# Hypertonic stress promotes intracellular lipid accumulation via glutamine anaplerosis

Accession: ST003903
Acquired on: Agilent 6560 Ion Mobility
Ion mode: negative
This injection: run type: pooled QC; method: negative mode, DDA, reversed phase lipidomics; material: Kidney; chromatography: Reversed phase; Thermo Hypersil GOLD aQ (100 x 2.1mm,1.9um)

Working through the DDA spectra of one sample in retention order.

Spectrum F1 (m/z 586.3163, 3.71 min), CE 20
168.0412   34
182.0090   47 C7H4NO5-
192.9675   34
257.2257   39
301.2153   76 C20H29O2-
302.9871   40
312.1698   31
428.0009   29
442.9893   35
526.2917   100 C27H45NO7P-
Annotation?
Level 3: LPC 20:5 | C28H48NO7P | [M+HCOO]-. Double-bond position and branching are not determined.

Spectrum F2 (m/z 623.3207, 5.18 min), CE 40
152.9946   64 C3H6O5P-
241.0126   12
263.0095   14
307.2631   100 C20H35O2-
355.1743   13 C18H27O7-
359.0093   17
411.9973   15
412.9816   23
426.9764   18
503.9666   13
Best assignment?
lysophosphatidylinositol; LPI 20:2; C29H53O12P; [M-H]-. Double-bond position and branching are not determined.

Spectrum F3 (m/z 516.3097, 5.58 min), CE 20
145.0047   12 C5H6O3P-
196.0365   25 C5H11NO5P-
230.0264   18
255.0066   22 C10H8O6P-
301.2592   13
306.9918   14
319.2631   100 C21H35O2-
322.9927   22
352.9775   12
358.9820   12
What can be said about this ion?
Fragments are those of a lysophosphatidylethanolamine. Mass fits LPE 21:3, C26H48NO7P, as [M-H]-.

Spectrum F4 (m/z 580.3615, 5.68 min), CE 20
218.0037   20
224.0665   29
260.9723   24
295.2638   99 C19H35O2-
297.9959   22
461.0258   17
464.3023   17
476.3011   22 C27H42NO6-
520.3420   100
580.3608   36 precursor
Which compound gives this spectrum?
Level 3: LPC 19:1 | C27H54NO7P | [M+HCOO]-. The chain is known only by its carbons and double bonds.

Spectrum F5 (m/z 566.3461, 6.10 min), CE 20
181.0385   22 C8H7NO4-•
195.0414   14 C6H12O5P-
206.9870   19
281.2476   100 C18H33O2-
342.9760   23
360.0139   24
386.9941   21
506.3266   85
507.3166   18
522.4112   17
Which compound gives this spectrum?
LPC 18:1, C26H52NO7P, [M+HCOO]-; lysophosphatidylcholine by its class-specific fragments.

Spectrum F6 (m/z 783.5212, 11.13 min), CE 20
136.9852   16
152.9952   14 C3H6O5P-
235.0983   16
253.2163   32 C16H29O2-
267.2331   12 C17H31O2-
281.2438   23
305.2501   14
319.2287   14
689.4424   16
783.5206   100 precursor
Annotation?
phosphatidylglycerol (or its isomer BMP); PG 37:4; C43H77O10P; [M-H]-.

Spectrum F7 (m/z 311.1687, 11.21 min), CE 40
113.0648   4
119.0526   59 C5H11OS-
176.8159   3
177.0055   5
183.0117   92 C8H7O3S-
193.9619   21
197.0281   100 C9H9O3S-
207.0705   4
306.2936   9
307.7291   4
Which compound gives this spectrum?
Ion C17H27O3S-, likely [M-H]- of C17H28O3S; structure open. Class: Benzene and substituted derivatives.
Structure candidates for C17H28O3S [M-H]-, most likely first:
  C11-LAS, CCCCCCC(CCCC)c1ccc(S(=O)(=O)O)cc1, p=0.14
  4-undecan-4-ylbenzenesulfonic acid, CCCCCCCC(CCC)c1ccc(S(=O)(=O)O)cc1 (in silico), p=0.04
  4-undecan-3-ylbenzenesulfonic acid, CCCCCCCCC(CC)c1ccc(S(=O)(=O)O)cc1, p=0.04
  4-undecylbenzenesulfonic acid, CCCCCCCCCCCc1ccc(S(=O)(=O)O)cc1, p=0.03
  none of these, p=0.75

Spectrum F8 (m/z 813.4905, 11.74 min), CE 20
281.2460   21 C16H34NaO2-
289.9909   6
303.2339   10
369.1901   6 C19H29O7-
419.3857   7 C26H52NaO2-
564.9934   8
634.0323   6
686.9800   8
745.5001   100
752.5187   15
Annotation?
Tentative composition C41H75NaO12P-.

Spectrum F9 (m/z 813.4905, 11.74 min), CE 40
152.9941   8
198.0259   12
253.2175   45 C16H29O2-
281.2079   7 C15H30NaO3-
281.2473   100 C18H33O2-
348.0283   10
423.3824   7 C27H51O3-
555.9713   9
575.9701   7
629.0093   13
What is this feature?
Tentative composition C41H75NaO12P-.

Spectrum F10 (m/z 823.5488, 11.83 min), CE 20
281.2472   27 C18H33O2-
305.2442   12
305.2609   14
331.2626   25 C22H35O2-
417.2307   8
548.9960   10
702.0320   10
720.0374   12
764.5368   12
823.5516   100 precursor
What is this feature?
Lipid: PG 18:1_22:4 (C46H81O10P, [M-H]-).

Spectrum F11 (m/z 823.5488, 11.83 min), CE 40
203.1784   24
207.0067   20 C6H8O6P-
224.9946   18 C9H6O5P-
281.2482   86 C18H33O2-
303.2331   21 C20H31O2-
305.2456   63
307.2629   29 C20H35O2-
331.2628   100 C22H35O2-
332.2681   19
533.9872   16
Annotation?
[M-H]- of PG 18:1_22:4, C46H81O10P (rule-based lipid annotation).

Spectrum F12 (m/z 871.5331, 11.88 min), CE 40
122.9835   25
152.9958   34 C3H6O5P-
229.0658   16 C17H9O-
241.0108   39 C6H10O8P-
259.0250   28 C13H7O6-
281.2494   100
291.2328   70 C19H31O2-
297.0364   28 C9H14O9P-
417.2436   29 C28H33O3-
871.5346   29 precursor
What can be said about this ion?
phosphatidylinositol; PI 18:1_19:3; C46H81O13P; [M-H]-. Double-bond positions are not determined.

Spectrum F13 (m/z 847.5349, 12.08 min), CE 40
152.9922   24
223.0019   33
241.0126   56
267.2324   100 C17H31O2-
268.2320   27
281.2484   75 C18H33O2-
583.2881   22 C26H48O12P-
597.3029   23 C27H50O12P-
680.9717   27
847.5359   40 precursor
Best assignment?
Level 3: PI 17:1_18:1 | C44H81O13P | [M-H]-. Double-bond positions are not determined.

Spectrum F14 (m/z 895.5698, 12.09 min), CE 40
111.0447   25 C6H7O2-
215.0106   36 C8H8O5P-
241.0133   100
247.9955   23
329.2528   81
403.2626   29 C28H35O2-
421.2642   22
565.3150   70 C27H50O10P-
710.9861   26
895.5707   71 precursor
What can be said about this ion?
Composition C49H84O12P-; not identified further. Class: Glycerophospholipids.

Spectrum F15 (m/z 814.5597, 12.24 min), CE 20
251.1954   13
265.2169   16 C17H29O2-
267.2304   23
279.2312   13 C18H31O2-
293.2492   40
302.2017   17
327.2304   13 C15H36O5P-
375.2861   10
746.5042   26
754.5419   100
Best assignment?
Head-group and chain ions give phosphatidylcholine: PC 17:1_18:2, C43H80NO8P, [M+HCOO]-.

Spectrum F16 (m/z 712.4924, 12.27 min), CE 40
197.0008   31 C8H6O4P-
253.2164   30 C16H29O2-
255.2322   68 C16H31O2-
256.9952   21
277.2146   65
279.2313   100 C18H31O2-
306.2569   19
352.9873   26
360.0089   22
398.0645   17
Which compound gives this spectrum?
Lipid: PE 34:3 (C39H72NO8P, [M-H]-).

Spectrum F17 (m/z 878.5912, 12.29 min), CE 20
127.0386   5
281.2139   4
281.2490   12
305.2484   4 C20H33O2-
329.2472   29 C22H33O2-
507.0106   5
536.3189   4
651.0459   8
818.5703   100 C47H81NO8P-
819.5800   10
Which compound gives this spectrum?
Level 3: PC 40:6 | C48H84NO8P | [M+HCOO]-. Only the total of carbons and double bonds is known.

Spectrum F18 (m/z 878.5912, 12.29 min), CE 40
118.9931   17
254.2133   8
281.2481   65 C18H33O2-
305.2474   12 C20H33O2-
329.2471   100 C22H33O2-
330.2559   13
339.9747   11
583.9698   8
615.9948   9
818.5632   11
Best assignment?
Lipid: PC 18:1_22:5 (C48H84NO8P, [M+HCOO]-).

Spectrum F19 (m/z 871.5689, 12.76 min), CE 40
222.9996   19 C6H8O7P-
241.0097   76
242.0167   34
305.2481   100 C20H33O2-
331.2628   26 C22H35O2-
377.2377   23
403.2601   84 C21H40O5P-
565.3107   26
590.0583   12
871.5673   89 precursor
Identity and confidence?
Composition C47H84O12P-; not identified further. Class: Glycerophospholipids.

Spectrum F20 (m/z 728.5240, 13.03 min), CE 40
121.9969   11
253.2165   9 C16H29O2-
267.2329   92 C17H31O2-
268.2331   14
281.2482   100 C18H33O2-
305.2404   8
311.0016   8
367.9883   7
423.2878   8 C21H44O6P-
442.9903   8
Best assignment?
Tentative composition C40H75NO8P-.

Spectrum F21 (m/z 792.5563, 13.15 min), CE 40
254.2241   27
265.0123   5
267.2304   18
281.2506   22
303.2310   6 C20H31O2-
305.2523   7
331.2623   100 C22H35O2-
398.9956   7
487.0045   5
689.0764   8
Best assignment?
Ion C45H79NO8P-, likely [M-H]- of C45H80NO8P; structure open. Class: Glycerophospholipids.

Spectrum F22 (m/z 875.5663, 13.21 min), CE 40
152.9957   13 C3H6O5P-
241.0075   28
245.2295   16
283.2625   100 C18H35O2-
284.2613   13
293.2476   32 C19H33O2-
329.2483   16 C22H33O2-
419.2579   29 C28H35O3-
521.9893   14
875.5662   66 precursor
What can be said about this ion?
Ion C46H84O13P-, likely [M-H]- of C46H85O13P; structure open. Class: Glycerophospholipids.

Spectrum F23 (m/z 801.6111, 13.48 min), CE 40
168.0424   65 C4H11NO4P-
253.2145   11
268.2336   11
281.2468   58 C18H33O2-
282.2466   9
294.2528   10
296.2682   11
514.9669   11
741.5875   100 C42H82N2O6P-
742.5974   13
Best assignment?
[M+HCOO]- of SM 38:2;O2, C43H85N2O6P (rule-based lipid annotation). Only the total of carbons and double bonds is known.

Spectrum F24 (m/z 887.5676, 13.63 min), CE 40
223.0001   75 C6H8O7P-
241.0097   19
281.2533   27
283.2637   40 C18H35O2-
305.2462   55
315.0442   21
419.2547   38 C21H40O6P-
603.2808   19
812.8938   17
887.5592   100 precursor
Identity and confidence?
Lipid: PI 18:0_20:3 (C47H85O13P, [M-H]-). Chain lengths come from the fragments; sn-positions and double-bond positions are open.

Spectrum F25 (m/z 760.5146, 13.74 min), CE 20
138.0164   13
152.9959   16 C3H6O5P-
253.2187   15
281.2464   22
417.2392   17 C21H38O6P-
419.2549   10 C21H40O6P-
673.4786   100 C37H70O8P-
674.4841   27
700.5216   28
760.5130   21 precursor
What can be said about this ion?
Ion C40H75NO10P-, likely [M-H]- of C40H76NO10P; structure open. Class: Glycerophospholipids.

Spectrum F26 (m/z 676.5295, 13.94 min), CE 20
180.9872   7
227.2034   9
251.8266   17
255.2322   100 C16H31O2-
342.9807   16
402.9970   7
438.2978   30 C21H45NO6P-
493.0103   8
513.0020   7
676.5272   88 precursor
Identity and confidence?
Composition C37H75NO7P-; not identified further. Class: Glycerophospholipids.

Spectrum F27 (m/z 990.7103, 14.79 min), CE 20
245.1041   8
424.0159   4
494.9844   3
606.9685   3
634.4863   5 C34H68NO9-
720.4999   4
787.0115   3
944.7015   100 C52H98NO13-
945.7075   6
971.0576   3
Identity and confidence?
Composition C53H100NO15-; not identified further. Class: Sphingolipids.

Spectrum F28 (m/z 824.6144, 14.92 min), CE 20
196.0377   8 C5H11NO5P-
281.2473   25 C18H33O2-
307.2635   9 C20H35O2-
363.3263   25 C24H43O2-
364.9982   6
542.9921   8
611.0069   7
625.0048   6
756.5897   7 C43H83NO7P-
824.6198   100 precursor
What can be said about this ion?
phosphatidylethanolamine; PE 18:1_24:2; C47H88NO8P; [M-H]-.

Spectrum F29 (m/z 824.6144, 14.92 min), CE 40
196.0381   22 C5H11NO5P-
281.2479   100 C18H33O2-
282.2504   24
307.2661   16
309.2791   21 C20H37O2-
335.2934   39 C22H39O2-
363.3259   57 C24H43O2-
432.0025   9
480.9843   11
785.0192   10
What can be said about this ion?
Fragments are those of a phosphatidylethanolamine. Mass fits PE 42:3, C47H88NO8P, as [M-H]-.

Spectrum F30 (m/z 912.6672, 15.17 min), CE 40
112.9842   23
176.9922   8
281.2478   100 C18H33O2-
282.2530   11
335.2943   21 C22H39O2-
337.3087   13
363.3247   67 C24H43O2-
439.9799   8
506.3180   13
852.6423   9
Annotation?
PC 18:1_24:2, C50H94NO8P, [M+HCOO]-; phosphatidylcholine by its class-specific fragments. Double-bond positions are not determined.

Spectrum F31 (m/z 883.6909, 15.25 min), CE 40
152.9952   10 C3H6O5P-
168.0434   14 C4H11NO4P-
404.0118   11
486.9854   7
510.0392   8
619.9959   9
642.9706   7
823.6661   100 C48H92N2O6P-
823.9654   6
824.6706   17
What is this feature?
Fragments are those of a sphingomyelin. Mass fits SM 44:3;O2, C49H95N2O6P, as [M+HCOO]-. Sum composition; the individual chains are not resolved.

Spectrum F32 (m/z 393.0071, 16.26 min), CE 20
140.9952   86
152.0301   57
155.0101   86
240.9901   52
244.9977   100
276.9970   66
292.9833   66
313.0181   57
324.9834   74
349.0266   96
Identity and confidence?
Unassigned.

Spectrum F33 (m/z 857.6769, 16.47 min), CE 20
112.9835   14
113.0608   7 C6H9O2-
279.0008   9
293.0079   9
373.0048   9
475.9986   9
673.0039   7
797.6542   100 C46H90N2O6P-
798.6080   9
798.6592   10
What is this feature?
Composition C48H94N2O8P-; not identified further.
